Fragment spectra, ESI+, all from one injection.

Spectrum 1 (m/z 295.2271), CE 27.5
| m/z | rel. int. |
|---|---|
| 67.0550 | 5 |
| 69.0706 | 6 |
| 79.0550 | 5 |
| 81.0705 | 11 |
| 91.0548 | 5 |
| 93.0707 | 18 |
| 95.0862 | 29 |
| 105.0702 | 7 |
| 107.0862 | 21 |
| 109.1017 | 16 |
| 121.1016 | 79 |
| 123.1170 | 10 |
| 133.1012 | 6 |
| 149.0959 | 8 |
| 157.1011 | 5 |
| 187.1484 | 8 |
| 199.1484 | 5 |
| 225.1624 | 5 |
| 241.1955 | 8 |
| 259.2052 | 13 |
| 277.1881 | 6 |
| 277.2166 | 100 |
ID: The ion is C18H31O3+. Confidence 1.00.

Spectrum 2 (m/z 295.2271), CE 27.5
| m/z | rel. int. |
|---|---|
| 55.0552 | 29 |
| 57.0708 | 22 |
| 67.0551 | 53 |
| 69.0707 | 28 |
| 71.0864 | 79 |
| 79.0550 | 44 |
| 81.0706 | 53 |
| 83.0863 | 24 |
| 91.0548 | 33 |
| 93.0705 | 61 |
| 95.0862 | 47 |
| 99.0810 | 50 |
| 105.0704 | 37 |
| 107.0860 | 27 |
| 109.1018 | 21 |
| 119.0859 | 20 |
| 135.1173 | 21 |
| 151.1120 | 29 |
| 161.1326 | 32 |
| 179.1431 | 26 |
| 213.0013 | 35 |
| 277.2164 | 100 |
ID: The ion is C18H31O3+. Confidence 1.00.

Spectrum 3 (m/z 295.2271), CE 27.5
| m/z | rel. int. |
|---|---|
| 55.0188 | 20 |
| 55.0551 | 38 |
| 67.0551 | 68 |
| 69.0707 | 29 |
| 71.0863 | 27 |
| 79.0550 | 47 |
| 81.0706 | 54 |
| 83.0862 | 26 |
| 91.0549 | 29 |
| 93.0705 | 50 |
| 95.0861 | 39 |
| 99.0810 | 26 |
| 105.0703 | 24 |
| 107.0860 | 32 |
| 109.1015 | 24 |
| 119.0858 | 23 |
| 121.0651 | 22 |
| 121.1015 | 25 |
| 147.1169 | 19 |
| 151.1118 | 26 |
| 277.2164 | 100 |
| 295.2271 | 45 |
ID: The ion is C18H31O3+. Confidence 1.00.

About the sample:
Species named by the depositors: Osmanthus fragrans
MS platform: Q Exactive
Title: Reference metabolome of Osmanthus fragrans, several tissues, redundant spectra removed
